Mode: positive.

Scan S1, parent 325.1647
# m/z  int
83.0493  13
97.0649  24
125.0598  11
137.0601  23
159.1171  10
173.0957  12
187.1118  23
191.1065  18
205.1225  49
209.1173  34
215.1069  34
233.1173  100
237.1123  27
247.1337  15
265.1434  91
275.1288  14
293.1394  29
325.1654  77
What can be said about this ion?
C17H25O6+; most likely C17H24O6 as [M+H]+. No structure assigned. Confidence 0.86. RT = 7.9 min

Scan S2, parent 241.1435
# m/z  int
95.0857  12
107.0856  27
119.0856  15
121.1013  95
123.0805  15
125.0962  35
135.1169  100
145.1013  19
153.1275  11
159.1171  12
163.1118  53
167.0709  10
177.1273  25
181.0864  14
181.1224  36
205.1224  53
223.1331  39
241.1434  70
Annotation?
C13H21O4+; most likely C13H20O4 as [M+H]+. No structure assigned. Confidence 0.96. RT = 8.3 min

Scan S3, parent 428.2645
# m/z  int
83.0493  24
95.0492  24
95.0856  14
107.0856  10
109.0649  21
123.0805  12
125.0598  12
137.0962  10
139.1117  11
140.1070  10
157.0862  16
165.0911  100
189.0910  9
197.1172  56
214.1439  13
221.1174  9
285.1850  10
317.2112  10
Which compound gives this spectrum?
Composition C22H38NO7+; not identified further. Confidence 1.00. RT = 8.3 min

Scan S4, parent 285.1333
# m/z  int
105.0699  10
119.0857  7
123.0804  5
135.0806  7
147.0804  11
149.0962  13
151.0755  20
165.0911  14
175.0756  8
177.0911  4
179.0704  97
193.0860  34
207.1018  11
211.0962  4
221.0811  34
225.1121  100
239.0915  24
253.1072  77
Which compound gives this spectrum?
C14H21O6+; most likely C14H20O6 as [M+H]+. No structure assigned. Confidence 0.99. RT = 8.0 min

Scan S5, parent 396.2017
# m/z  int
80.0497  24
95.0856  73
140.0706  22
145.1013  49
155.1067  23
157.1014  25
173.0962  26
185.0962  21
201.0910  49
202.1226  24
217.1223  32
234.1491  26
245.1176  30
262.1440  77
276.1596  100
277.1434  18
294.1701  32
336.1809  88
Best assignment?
Composition C20H30NO7+; not identified further. Likely class: Carboxylic acids and derivatives. Confidence 1.00. RT = 7.9 min

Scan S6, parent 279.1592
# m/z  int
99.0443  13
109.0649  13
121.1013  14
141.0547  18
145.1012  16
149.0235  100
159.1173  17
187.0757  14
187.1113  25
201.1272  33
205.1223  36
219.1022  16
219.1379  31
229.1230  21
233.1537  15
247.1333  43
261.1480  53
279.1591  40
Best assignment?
C16H23O4+; most likely C16H22O4 as [M+H]+. No structure assigned. Confidence 0.83. RT = 8.2 min

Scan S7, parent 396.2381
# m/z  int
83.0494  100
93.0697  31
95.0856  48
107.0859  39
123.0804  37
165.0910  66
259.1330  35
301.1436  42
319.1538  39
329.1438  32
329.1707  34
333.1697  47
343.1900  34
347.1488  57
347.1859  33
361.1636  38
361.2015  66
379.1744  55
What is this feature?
C21H34NO6+; most likely C21H30O6 as [M+NH4]+. No structure assigned. Confidence 0.92. RT = 8.1 min

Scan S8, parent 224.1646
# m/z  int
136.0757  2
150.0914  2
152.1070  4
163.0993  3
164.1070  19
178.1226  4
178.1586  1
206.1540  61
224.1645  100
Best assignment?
C13H22NO2+; most likely C13H21NO2 as [M+H]+. No structure assigned. Confidence 0.86. RT = 7.9 min

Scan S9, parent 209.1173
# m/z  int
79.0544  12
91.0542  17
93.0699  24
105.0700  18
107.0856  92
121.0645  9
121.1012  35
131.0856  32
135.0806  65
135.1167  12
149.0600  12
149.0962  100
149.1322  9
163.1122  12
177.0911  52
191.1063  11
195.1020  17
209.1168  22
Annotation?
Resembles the [M+H]+ spectrum of Methyl jasmonate (CCC=CCC1C(=O)CCC1CC(=O)OC, m/z 225.1485); the precursor differs by -CH4. (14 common, 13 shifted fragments) Likely C12H16O3, observed as [M+H]+. The link is tentative. RT = 8.1 min

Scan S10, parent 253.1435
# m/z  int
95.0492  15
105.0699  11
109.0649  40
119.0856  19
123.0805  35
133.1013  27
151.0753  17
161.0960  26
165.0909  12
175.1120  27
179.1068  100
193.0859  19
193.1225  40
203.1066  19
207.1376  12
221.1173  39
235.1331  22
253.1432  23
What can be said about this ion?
Composition C14H21O4+; not identified further. Confidence 1.00. RT = 8.2 min

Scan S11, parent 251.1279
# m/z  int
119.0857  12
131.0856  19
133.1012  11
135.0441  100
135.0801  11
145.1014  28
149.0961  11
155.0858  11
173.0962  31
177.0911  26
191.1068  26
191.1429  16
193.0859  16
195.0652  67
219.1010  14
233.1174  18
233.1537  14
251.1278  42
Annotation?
Composition C14H19O4+; not identified further. Confidence 1.00. RT = 8.2 min

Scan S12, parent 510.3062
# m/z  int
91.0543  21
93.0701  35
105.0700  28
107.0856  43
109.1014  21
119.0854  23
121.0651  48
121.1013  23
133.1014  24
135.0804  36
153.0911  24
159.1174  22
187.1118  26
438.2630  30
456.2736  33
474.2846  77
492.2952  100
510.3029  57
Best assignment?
Not annotated. RT = 8.5 min

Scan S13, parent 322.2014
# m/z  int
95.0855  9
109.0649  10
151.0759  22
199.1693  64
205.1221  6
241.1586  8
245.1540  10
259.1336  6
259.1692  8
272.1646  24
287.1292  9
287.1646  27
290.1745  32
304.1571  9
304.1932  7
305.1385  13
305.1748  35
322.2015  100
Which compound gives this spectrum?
Composition C18H28NO4+; not identified further. Confidence 0.99. RT = 8.2 min

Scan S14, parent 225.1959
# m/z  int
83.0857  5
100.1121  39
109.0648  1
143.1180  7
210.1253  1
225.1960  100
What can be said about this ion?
C13H24N2O, seen as [M+H]+; assigned to Dicyclohexylurea, O=C(NC1CCCCC1)NC1CCCCC1. Confidence 0.98. RT = 8.4 min.
Candidates for C13H24N2O [M+H]+, with the chance of each: Dicyclohexylurea, O=C(NC1CCCCC1)NC1CCCCC1, p=98%; not listed, p=2%

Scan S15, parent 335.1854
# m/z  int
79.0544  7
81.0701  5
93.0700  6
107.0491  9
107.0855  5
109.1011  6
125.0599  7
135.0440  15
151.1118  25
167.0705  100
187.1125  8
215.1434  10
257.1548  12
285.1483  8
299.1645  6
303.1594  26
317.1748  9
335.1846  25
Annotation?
Composition C19H27O5+; not identified further. Confidence 1.00. RT = 8.2 min

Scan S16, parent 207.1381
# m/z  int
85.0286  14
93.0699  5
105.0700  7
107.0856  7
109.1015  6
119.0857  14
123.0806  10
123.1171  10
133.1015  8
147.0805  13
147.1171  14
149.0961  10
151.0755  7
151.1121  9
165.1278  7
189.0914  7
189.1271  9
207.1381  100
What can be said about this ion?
Composition C13H19O2+; not identified further. Confidence 1.00. RT = 8.3 min

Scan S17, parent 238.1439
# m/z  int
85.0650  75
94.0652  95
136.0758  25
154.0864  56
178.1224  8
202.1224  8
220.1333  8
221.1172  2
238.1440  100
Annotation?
Composition C13H20NO3+; not identified further. Confidence 0.98. RT = 8.0 min

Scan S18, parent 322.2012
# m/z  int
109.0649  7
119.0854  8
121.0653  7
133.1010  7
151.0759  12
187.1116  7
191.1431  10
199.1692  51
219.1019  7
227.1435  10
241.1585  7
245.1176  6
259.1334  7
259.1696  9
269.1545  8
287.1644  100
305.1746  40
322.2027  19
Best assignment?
C18H28NO4+; most likely C18H24O4 as [M+NH4]+. No structure assigned. Confidence 0.92. RT = 8.4 min

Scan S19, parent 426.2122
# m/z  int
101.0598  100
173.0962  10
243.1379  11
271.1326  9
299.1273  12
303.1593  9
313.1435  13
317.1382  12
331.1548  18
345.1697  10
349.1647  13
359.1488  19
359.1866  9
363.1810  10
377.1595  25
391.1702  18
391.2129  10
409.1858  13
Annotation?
C21H32NO8+; most likely C21H28O8 as [M+NH4]+. No structure assigned. Confidence 0.96. RT = 7.9 min

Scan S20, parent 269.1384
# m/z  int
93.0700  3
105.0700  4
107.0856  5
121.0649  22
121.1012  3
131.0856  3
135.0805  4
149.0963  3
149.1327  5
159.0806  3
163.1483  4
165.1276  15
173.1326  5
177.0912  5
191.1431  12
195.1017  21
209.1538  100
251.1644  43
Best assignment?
C14H21O5+; most likely C14H20O5 as [M+H]+. No structure assigned. Confidence 0.90. RT = 8.1 min

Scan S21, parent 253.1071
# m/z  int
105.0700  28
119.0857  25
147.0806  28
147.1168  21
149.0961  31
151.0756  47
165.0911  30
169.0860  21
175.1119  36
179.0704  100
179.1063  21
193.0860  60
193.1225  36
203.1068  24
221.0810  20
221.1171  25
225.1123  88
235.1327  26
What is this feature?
Composition C13H17O5+; not identified further. Confidence 1.00. RT = 8.1 min

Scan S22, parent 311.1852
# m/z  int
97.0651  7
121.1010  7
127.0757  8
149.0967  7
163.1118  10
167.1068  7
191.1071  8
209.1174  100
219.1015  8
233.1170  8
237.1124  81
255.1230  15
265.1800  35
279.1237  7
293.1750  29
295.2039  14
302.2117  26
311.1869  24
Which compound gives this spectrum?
Composition C17H27O5+; not identified further. Confidence 0.94. RT = 8.4 min

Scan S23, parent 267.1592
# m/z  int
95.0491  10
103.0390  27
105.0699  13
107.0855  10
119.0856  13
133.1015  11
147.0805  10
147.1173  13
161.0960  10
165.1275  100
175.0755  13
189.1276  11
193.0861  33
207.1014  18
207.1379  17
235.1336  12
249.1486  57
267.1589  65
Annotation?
Composition C15H23O4+; not identified further. Confidence 1.00. RT = 8.5 min

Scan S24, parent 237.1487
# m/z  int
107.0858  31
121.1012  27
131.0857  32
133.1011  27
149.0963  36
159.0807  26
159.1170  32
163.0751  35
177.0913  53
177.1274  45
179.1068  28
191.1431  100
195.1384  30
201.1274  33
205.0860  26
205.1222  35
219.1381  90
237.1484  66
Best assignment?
Level 3: related to the [M+H]+ ion of Damsin, C=C1C(=O)OC2C1CCC(C)C1CCC(=O)C12C, with -C (-12.0000 Da). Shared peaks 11, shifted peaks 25. So [M+H]+ of C14H20O3. Treat the relationship as a lead only. RT = 8.2 min

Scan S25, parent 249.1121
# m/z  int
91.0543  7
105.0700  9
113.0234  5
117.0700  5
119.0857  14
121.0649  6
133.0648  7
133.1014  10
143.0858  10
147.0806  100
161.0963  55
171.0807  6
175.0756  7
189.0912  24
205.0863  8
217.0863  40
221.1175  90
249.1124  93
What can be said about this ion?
Composition C14H17O4+; not identified further. Confidence 1.00. RT = 8.4 min

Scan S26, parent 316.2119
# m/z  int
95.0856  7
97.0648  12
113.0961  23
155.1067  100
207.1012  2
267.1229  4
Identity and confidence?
C16H30NO5+; most likely C16H26O5 as [M+NH4]+. No structure assigned. Confidence 0.96. RT = 7.9 min

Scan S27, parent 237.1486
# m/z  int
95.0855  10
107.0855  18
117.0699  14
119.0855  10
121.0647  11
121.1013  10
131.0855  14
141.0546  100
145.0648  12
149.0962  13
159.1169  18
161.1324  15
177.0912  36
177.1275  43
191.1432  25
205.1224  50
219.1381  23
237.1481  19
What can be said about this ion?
Composition C14H21O3+; not identified further. Confidence 1.00. RT = 8.1 min

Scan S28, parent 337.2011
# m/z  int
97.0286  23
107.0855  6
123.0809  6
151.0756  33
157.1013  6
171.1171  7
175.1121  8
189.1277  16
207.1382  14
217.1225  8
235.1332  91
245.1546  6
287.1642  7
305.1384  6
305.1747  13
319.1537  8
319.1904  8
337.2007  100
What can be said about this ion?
Composition C19H29O5+; not identified further. Confidence 0.99. RT = 7.7 min

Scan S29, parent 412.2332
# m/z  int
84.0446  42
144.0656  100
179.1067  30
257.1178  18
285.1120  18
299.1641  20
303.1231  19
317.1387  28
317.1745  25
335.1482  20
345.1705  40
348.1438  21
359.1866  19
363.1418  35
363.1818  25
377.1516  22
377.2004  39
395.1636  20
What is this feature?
Composition C21H34NO7+; not identified further. Confidence 0.91. RT = 7.9 min

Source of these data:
Source given for the study: Ocean Environmental Samples
Instrument: Q Exactive
Study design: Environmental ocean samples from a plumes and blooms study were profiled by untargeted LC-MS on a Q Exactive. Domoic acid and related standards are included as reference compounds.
This injection: method: Q Exactive LC-MS
Data set: 220420 PlumesBlooms EnvMetabOrbi
